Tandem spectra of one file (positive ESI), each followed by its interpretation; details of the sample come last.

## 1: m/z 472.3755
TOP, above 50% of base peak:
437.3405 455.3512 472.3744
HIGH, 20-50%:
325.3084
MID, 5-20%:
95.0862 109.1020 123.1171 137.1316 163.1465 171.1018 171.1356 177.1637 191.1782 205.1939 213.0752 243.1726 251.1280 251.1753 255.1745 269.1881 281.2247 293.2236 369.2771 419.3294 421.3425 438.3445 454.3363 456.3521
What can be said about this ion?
C30H50NO3+; most likely C30H46O3 as [M+NH4]+. No structure assigned. (p = 0.94). Retention 754 s.
Peak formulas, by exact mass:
95.0862 = C7H11+
109.1020 = C8H13+
137.1316 = C10H17+
171.1018 = C9H15O3+
171.1356 = C10H19O2+
177.1637 = C13H21+
205.1939 = C15H25+
243.1726 = C17H23O+
255.1745 = C18H23O+
269.1881 = C19H25O+
281.2247 = C21H29+
325.3084 = C21H41O2+
369.2771 = C25H37O2+
419.3294 = C30H43O+ loss of 2 H2O + NH3
437.3405 = C30H45O2+ loss of H2O + NH3
455.3512 = C30H47O3+ loss of NH3
472.3744 = precursor

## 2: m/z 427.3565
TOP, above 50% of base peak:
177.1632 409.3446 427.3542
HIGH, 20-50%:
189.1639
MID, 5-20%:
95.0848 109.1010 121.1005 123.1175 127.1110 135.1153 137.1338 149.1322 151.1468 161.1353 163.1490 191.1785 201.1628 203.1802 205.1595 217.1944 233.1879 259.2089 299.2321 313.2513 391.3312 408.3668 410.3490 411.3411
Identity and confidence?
The ion is C29H47O2+. (p = 1.00). Retention 753 s.
Peak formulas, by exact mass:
95.0848 = C7H11+
109.1010 = C8H13+
127.1110 = C8H15O+
137.1338 = C10H17+
151.1468 = C11H19+
177.1632 = C13H21+
201.1628 = C15H21+
205.1595 = C14H21O+
217.1944 = C16H25+
233.1879 = C16H25O+
313.2513 = C22H33O+
391.3312 = C29H43+ loss of 2 H2O
409.3446 = C29H45O+ loss of H2O
427.3542 = precursor

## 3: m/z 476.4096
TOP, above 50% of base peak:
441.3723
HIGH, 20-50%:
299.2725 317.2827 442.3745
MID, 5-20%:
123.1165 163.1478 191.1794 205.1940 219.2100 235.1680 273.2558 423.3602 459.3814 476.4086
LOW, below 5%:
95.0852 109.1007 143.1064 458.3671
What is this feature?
The ion is C30H54NO3+. (p = 0.99). Retention 746 s.
Peak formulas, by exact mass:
95.0852 = C7H11+
109.1007 = C8H13+
143.1064 = C8H15O2+
205.1940 = C15H25+
219.2100 = C16H27+
235.1680 = C15H23O2+
273.2558 = C20H33+
299.2725 = C22H35+
317.2827 = C22H37O+
423.3602 = C30H47O+ loss of 2 H2O + NH3
441.3723 = C30H49O2+ loss of H2O + NH3
459.3814 = C30H51O3+ loss of NH3
476.4086 = precursor

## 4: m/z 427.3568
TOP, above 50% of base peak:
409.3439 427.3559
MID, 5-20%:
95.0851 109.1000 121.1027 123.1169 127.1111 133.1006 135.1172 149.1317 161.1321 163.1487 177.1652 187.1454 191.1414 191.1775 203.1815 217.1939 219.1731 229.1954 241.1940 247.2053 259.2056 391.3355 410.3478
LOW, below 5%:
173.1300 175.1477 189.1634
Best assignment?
The ion is C29H47O2+. (p = 0.98). Retention 736 s.
Peak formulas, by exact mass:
95.0851 = C7H11+
109.1000 = C8H13+
127.1111 = C8H15O+
133.1006 = C10H13+
175.1477 = C13H19+
177.1652 = C13H21+
191.1414 = C13H19O+
217.1939 = C16H25+
219.1731 = C15H23O+
229.1954 = C17H25+
241.1940 = C18H25+
247.2053 = C17H27O+
259.2056 = C18H27O+
391.3355 = C29H43+ loss of 2 H2O
409.3439 = C29H45O+ loss of H2O
427.3559 = precursor

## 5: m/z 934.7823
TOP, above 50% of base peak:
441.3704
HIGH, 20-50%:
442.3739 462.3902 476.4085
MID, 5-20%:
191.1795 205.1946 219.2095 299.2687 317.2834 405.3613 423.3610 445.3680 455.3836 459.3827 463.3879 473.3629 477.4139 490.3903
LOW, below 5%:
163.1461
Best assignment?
Unassigned. Retention 749 s.

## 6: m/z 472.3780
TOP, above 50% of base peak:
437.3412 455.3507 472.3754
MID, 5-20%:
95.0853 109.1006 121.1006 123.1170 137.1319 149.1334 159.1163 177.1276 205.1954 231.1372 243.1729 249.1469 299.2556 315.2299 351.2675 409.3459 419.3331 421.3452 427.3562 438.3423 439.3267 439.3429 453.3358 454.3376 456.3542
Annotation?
C30H50NO3+; most likely C30H46O3 as [M+NH4]+. No structure assigned. (p = 0.97). Retention 741 s.
Peak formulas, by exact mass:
95.0853 = C7H11+
109.1006 = C8H13+
137.1319 = C10H17+
159.1163 = C12H15+
177.1276 = C12H17O+
205.1954 = C15H25+
231.1372 = C15H19O2+
243.1729 = C17H23O+
249.1469 = C15H21O3+
299.2556 = C18H35O3+
315.2299 = C21H31O2+
409.3459 = C29H45O+ loss of CH5NO2
419.3331 = C30H43O+ loss of 2 H2O + NH3
427.3562 = C29H47O2+ loss of CH3NO
437.3412 = C30H45O2+ loss of H2O + NH3
455.3507 = C30H47O3+ loss of NH3
472.3754 = precursor

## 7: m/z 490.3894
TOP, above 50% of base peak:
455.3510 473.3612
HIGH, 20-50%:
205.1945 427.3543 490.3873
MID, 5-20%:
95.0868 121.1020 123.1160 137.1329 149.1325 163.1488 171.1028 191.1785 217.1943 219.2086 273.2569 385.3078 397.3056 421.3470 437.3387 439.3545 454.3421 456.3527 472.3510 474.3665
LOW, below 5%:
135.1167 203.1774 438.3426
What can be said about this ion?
The ion is C30H52NO4+. (p = 1.00). Retention 737 s.
Peak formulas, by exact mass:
95.0868 = C7H11+
137.1329 = C10H17+
171.1028 = C9H15O3+
205.1945 = C15H25+
217.1943 = C16H25+
219.2086 = C16H27+
273.2569 = C20H33+
385.3078 = C26H41O2+
397.3056 = C27H41O2+ loss of C3H11NO2
427.3543 = C29H47O2+ loss of CH5NO2
437.3387 = C30H45O2+ loss of 2 H2O + NH3
455.3510 = C30H47O3+ loss of H2O + NH3
473.3612 = C30H49O4+ loss of NH3
490.3873 = precursor

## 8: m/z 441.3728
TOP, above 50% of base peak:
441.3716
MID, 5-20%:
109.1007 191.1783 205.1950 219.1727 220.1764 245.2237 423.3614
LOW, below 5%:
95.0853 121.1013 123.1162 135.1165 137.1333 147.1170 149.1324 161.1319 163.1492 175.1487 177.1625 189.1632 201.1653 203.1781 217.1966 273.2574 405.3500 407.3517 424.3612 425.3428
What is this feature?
C30H49O2+; most likely C30H48O2 as [M+H]+. No structure assigned. (p = 0.92). Retention 735 s.
Peak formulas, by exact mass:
95.0853 = C7H11+
109.1007 = C8H13+
137.1333 = C10H17+
147.1170 = C11H15+
175.1487 = C13H19+
177.1625 = C13H21+
201.1653 = C15H21+
205.1950 = C15H25+
217.1966 = C16H25+
219.1727 = C15H23O+
245.2237 = C18H29+
273.2574 = C20H33+
405.3500 = C30H45+ loss of 2 H2O
423.3614 = C30H47O+ loss of H2O
425.3428 = C29H45O2+ loss of CH4
441.3716 = precursor

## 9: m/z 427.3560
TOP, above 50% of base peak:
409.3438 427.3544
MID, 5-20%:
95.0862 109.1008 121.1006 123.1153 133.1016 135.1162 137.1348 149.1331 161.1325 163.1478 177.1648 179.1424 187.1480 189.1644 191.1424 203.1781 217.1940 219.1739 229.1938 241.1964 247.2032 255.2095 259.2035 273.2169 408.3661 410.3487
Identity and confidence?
The ion is C29H47O2+. (p = 1.00) Co-elutes with scan 7, which gives this ion as a fragment: possibly formed in the source. Retention 733 s.
Peak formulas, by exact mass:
95.0862 = C7H11+
109.1008 = C8H13+
133.1016 = C10H13+
177.1648 = C13H21+
179.1424 = C12H19O+
187.1480 = C14H19+
191.1424 = C13H19O+
217.1940 = C16H25+
219.1739 = C15H23O+
229.1938 = C17H25+
241.1964 = C18H25+
247.2032 = C17H27O+
255.2095 = C19H27+
259.2035 = C18H27O+
409.3438 = C29H45O+ loss of H2O
427.3544 = precursor

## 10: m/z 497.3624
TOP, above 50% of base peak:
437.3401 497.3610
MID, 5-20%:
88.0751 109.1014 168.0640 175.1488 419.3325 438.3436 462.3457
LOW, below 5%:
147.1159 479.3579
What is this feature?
The ion is C32H49O4+. (p = 0.99). Retention 740 s.
Peak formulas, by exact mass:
109.1014 = C8H13+
147.1159 = C11H15+
175.1488 = C13H19+
419.3325 = C30H43O+ loss of C2H6O3
437.3401 = C30H45O2+ loss of C2H4O2
497.3610 = precursor

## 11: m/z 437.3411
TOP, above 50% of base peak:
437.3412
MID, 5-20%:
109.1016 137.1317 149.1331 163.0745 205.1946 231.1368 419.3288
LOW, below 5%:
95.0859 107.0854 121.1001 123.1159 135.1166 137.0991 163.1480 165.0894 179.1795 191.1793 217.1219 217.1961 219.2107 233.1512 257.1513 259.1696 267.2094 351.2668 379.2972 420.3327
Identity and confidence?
The ion is C30H45O2+. (p = 1.00). Retention 744 s.
Peak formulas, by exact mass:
95.0859 = C7H11+
107.0854 = C8H11+
109.1016 = C8H13+
137.1317 = C10H17+
163.0745 = C10H11O2+
165.0894 = C10H13O2+
179.1795 = C13H23+
205.1946 = C15H25+
217.1219 = C14H17O2+
217.1961 = C16H25+
219.2107 = C16H27+
231.1368 = C15H19O2+
233.1512 = C15H21O2+
257.1513 = C17H21O2+
259.1696 = C17H23O2+
267.2094 = C20H27+
351.2668 = C25H35O+ loss of C5H10O
379.2972 = C27H39O+ loss of C3H6O
419.3288 = C30H43O+ loss of H2O
437.3412 = precursor

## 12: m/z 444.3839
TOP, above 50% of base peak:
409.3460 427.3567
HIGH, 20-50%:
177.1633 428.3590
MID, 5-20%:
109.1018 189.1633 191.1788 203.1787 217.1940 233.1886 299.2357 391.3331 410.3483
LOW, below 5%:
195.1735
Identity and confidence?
C29H50NO2+; most likely C29H46O2 as [M+NH4]+. No structure assigned. (p = 0.96). Retention 754 s.
Peak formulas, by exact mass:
109.1018 = C8H13+
177.1633 = C13H21+
195.1735 = C13H23O+
217.1940 = C16H25+
233.1886 = C16H25O+
299.2357 = C21H31O+
391.3331 = C29H43+ loss of 2 H2O + NH3
409.3460 = C29H45O+ loss of H2O + NH3
427.3567 = C29H47O2+ loss of NH3

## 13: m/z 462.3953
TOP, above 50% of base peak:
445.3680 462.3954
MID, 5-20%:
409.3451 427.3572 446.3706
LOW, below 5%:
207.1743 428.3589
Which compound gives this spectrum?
C29H52NO3+; most likely C29H48O3 as [M+NH4]+. No structure assigned. (p = 0.90). Retention 747 s.
Peak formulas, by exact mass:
207.1743 = C14H23O+
409.3451 = C29H45O+ loss of 2 H2O + NH3
427.3572 = C29H47O2+ loss of H2O + NH3
445.3680 = C29H49O3+ loss of NH3
462.3954 = precursor

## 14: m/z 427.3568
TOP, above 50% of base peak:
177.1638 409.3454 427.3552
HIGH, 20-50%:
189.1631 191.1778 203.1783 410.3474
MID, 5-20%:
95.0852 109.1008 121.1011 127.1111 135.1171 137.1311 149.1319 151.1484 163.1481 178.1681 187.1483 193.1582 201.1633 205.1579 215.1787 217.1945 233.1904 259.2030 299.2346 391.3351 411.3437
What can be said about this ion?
The ion is C29H47O2+. (p = 1.00). Retention 755 s.
Peak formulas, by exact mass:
95.0852 = C7H11+
109.1008 = C8H13+
127.1111 = C8H15O+
137.1311 = C10H17+
151.1484 = C11H19+
177.1638 = C13H21+
187.1483 = C14H19+
193.1582 = C13H21O+
201.1633 = C15H21+
205.1579 = C14H21O+
215.1787 = C16H23+
217.1945 = C16H25+
233.1904 = C16H25O+
259.2030 = C18H27O+
299.2346 = C21H31O+
391.3351 = C29H43+ loss of 2 H2O
409.3454 = C29H45O+ loss of H2O
427.3552 = precursor

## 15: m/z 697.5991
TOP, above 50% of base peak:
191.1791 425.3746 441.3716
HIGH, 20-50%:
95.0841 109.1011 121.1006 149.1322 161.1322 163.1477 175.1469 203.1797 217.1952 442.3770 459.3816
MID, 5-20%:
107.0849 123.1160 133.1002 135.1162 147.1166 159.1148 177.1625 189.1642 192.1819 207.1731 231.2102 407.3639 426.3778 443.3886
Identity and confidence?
Unassigned. Retention 751 s.

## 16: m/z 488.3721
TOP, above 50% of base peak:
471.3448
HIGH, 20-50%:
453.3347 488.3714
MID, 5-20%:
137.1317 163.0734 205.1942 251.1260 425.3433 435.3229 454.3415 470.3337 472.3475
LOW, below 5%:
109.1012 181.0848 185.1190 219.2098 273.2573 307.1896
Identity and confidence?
C30H50NO4+; most likely C30H46O4 as [M+NH4]+. No structure assigned. (p = 0.96). Retention 750 s.
Peak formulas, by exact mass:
109.1012 = C8H13+
137.1317 = C10H17+
163.0734 = C10H11O2+
181.0848 = C10H13O3+
205.1942 = C15H25+
219.2098 = C16H27+
251.1260 = C14H19O4+
273.2573 = C20H33+
307.1896 = C18H27O4+
425.3433 = C29H45O2+ loss of CH5NO2
435.3229 = C30H43O2+ loss of 2 H2O + NH3
453.3347 = C30H45O3+ loss of H2O + NH3
471.3448 = C30H47O4+ loss of NH3
488.3714 = precursor

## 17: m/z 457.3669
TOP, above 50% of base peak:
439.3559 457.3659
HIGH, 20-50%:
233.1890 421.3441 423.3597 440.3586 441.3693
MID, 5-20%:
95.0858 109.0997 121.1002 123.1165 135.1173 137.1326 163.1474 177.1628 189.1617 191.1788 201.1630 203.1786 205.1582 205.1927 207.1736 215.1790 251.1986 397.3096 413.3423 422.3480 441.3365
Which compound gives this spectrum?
The ion is C30H49O3+. (p = 1.00). Retention 742 s.
Peak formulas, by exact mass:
95.0858 = C7H11+
109.0997 = C8H13+
137.1326 = C10H17+
177.1628 = C13H21+
201.1630 = C15H21+
205.1582 = C14H21O+
205.1927 = C15H25+
207.1736 = C14H23O+
215.1790 = C16H23+
233.1890 = C16H25O+
251.1986 = C16H27O2+
397.3096 = C27H41O2+ loss of C3H8O
413.3423 = C28H45O2+ loss of C2H4O
421.3441 = C30H45O+ loss of 2 H2O
439.3559 = C30H47O2+ loss of H2O
441.3365 = C29H45O3+ loss of CH4
457.3659 = precursor

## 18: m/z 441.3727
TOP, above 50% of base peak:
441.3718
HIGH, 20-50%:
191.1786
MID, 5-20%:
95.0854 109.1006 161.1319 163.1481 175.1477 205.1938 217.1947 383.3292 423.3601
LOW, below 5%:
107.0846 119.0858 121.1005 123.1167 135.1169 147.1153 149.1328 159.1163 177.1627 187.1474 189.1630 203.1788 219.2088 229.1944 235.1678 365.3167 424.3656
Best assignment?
The ion is C30H49O2+. (p = 1.00) Possibly an in-source product of scan 15. Retention 748 s.
Peak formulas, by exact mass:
95.0854 = C7H11+
107.0846 = C8H11+
109.1006 = C8H13+
119.0858 = C9H11+
147.1153 = C11H15+
159.1163 = C12H15+
175.1477 = C13H19+
177.1627 = C13H21+
187.1474 = C14H19+
205.1938 = C15H25+
217.1947 = C16H25+
219.2088 = C16H27+
229.1944 = C17H25+
235.1678 = C15H23O2+
365.3167 = C27H41+ loss of C3H8O2
383.3292 = C27H43O+ loss of C3H6O
423.3601 = C30H47O+ loss of H2O
441.3718 = precursor

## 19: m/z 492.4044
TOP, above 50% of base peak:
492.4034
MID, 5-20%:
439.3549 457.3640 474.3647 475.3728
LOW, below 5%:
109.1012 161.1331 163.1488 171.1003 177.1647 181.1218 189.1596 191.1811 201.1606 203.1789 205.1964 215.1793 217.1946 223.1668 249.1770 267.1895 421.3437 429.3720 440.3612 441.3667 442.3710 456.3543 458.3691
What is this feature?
C30H54NO4+; most likely C30H50O4 as [M+NH4]+. No structure assigned. (p = 0.96). Retention 755 s.
Peak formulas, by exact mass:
109.1012 = C8H13+
171.1003 = C9H15O3+
177.1647 = C13H21+
181.1218 = C11H17O2+
205.1964 = C15H25+
215.1793 = C16H23+
217.1946 = C16H25+
223.1668 = C14H23O2+
421.3437 = C30H45O+ loss of H9NO3
429.3720 = C29H49O2+ loss of CH5NO2
439.3549 = C30H47O2+ loss of 2 H2O + NH3
442.3710 = C29H48NO2+ loss of CH6O2
457.3640 = C30H49O3+ loss of H2O + NH3
475.3728 = C30H51O4+ loss of NH3
492.4034 = precursor

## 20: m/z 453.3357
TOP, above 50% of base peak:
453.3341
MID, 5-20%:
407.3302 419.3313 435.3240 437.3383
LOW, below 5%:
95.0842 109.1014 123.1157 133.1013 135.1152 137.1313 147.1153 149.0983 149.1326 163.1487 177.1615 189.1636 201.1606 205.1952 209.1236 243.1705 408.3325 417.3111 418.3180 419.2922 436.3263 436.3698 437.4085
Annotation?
The ion is C30H45O3+. (p = 0.96). Retention 744 s.
Peak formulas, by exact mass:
95.0842 = C7H11+
109.1014 = C8H13+
133.1013 = C10H13+
137.1313 = C10H17+
147.1153 = C11H15+
177.1615 = C13H21+
205.1952 = C15H25+
407.3302 = C29H43O+ loss of CH2O2
417.3111 = C30H41O+ loss of 2 H2O
419.2922 = C29H39O2+ loss of CH6O
435.3240 = C30H43O2+ loss of H2O
453.3341 = precursor

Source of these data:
Source given for the study: eudicotyledons
Mass spectrometer: Maxis II q-TOF
Preparation in this study: Plant extracts analysed on a Maxis II q-TOF with MS2 acquisition; solvent blanks and pooled QC injections interspersed.
Project: Various plant parts
Keywords: Euphorbia, LC-MS
